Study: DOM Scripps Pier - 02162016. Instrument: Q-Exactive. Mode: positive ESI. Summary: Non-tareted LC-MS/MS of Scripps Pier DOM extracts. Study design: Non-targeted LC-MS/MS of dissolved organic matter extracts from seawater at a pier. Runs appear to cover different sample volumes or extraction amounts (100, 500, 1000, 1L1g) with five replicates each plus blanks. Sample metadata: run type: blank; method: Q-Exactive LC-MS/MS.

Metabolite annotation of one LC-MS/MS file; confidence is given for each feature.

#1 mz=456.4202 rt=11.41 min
'119.0857': 100 C9H11+
'338.3421': 17 C22H44NO+
'83.0858': 5 C6H11+
'91.0548': 4 C7H7+
'321.3143': 4
'411.3646': 4
'136.1120': 3
'111.1168': 3
'413.0833': 3
'97.0644': 3
'103.8863': 3
'125.1330': 3
'81.0704': 3
Assignment: Composition C31H54NO+; not identified further.

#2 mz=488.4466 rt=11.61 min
'168.1384': 100 C10H18NO+
'151.1119': 98 C10H15O+
'338.3414': 94 C22H44NO+
'107.0856': 65 C8H11+
'133.1013': 57 C10H13+
'93.0702': 55 C7H9+
'488.4474': 50 C32H58NO2+ precursor
'109.1012': 38 C8H13+
'470.4355': 38 C32H56NO+
'150.1279': 37 C10H16N+
'95.0856': 32 C7H11+
'97.1012': 29 C7H13+
'81.0702': 26 C6H9+
'321.3153': 26 C22H41O+
'83.0857': 24 C6H11+
'123.1170': 19 C9H15+
'303.3039': 10 C22H39+
'171.1380': 9 C10H19O2+
'149.1324': 8 C11H17+
'121.1010': 8 C9H13+
'87.0441': 7 C4H7O2+
'135.1165': 7 C10H15+
Assignment: Composition C32H58NO2+; not identified further.

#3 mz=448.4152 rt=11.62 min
'448.4153': 100 C29H54NO2+ precursor
'130.1228': 98 C7H16NO+
'350.3427': 55 C23H44NO+
'111.0807': 25 C7H11O+
'128.1072': 21 C7H14NO+
'95.0857': 9 C7H11+
'81.0701': 7 C6H9+
'407.3367': 6
'96.0810': 6 C6H10N+
'431.3886': 5 C29H51O2+
'121.1014': 4 C9H13+
'97.1017': 4 C7H13+
'123.9900': 4
'169.1846': 4
Assignment: Best ion formula, uncertain: C29H54NO2+.

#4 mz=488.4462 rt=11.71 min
'107.0857': 100 C8H11+
'151.1119': 27 C10H15O+
'123.1168': 14 C9H15+
'133.1012': 10 C10H13+
'168.1385': 9 C10H18NO+
'233.1902': 7 C16H25O+
'338.3412': 6 C22H44NO+
'150.1281': 5 C10H16N+
'109.1015': 4 C8H13+
'488.4416': 4 C32H58NO2+ precursor
'97.1014': 3
'93.0701': 3
'105.0701': 2
'89.0235': 2
'168.1023': 2
Assignment: Composition C32H58NO2+; not identified further.

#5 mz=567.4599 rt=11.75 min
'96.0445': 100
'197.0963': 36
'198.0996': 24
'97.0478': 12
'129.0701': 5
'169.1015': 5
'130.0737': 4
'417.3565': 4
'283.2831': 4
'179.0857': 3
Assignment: Unknown.

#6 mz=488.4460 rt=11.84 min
'107.0856': 100 C8H11+
'151.1120': 59 C10H15O+
'168.1382': 23 C10H18NO+
'150.1278': 22 C10H16N+
'119.0855': 21 C9H11+
'133.1013': 21 C10H13+
'136.1119': 21 C9H14N+
'93.0700': 15 C7H9+
'488.4424': 15 C32H58NO2+ precursor
'338.3415': 13 C22H44NO+
'470.4376': 13 C32H56NO+
'95.0490': 7 C6H7O+
'109.1013': 7 C8H13+
'81.0700': 5 C6H9+
'105.0698': 4 C8H9+
'97.1014': 4 C7H13+
'95.0856': 4 C7H11+
'91.0540': 4
'205.1941': 3
'121.1216': 3
Assignment: Composition C32H58NO2+; not identified further.

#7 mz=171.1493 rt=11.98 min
'171.1494': 100 C9H19N2O+ precursor
'89.0711': 59 C3H9N2O+
'100.1122': 36 C6H14N+
'83.0856': 8 C6H11+
'86.0970': 2
Assignment: Likely formula C9H18N2O ([M+H]+, ion C9H19N2O+).
Chance of each structure for C9H18N2O [M+H]+: 1-Cyclohexyl-3-ethylurea, CCNC(=O)NC1CCCCC1, p=0.24; 2-amino-N-cyclohexylpropanamide, CC(N)C(=O)NC1CCCCC1, p=0.07; not listed, p=0.69
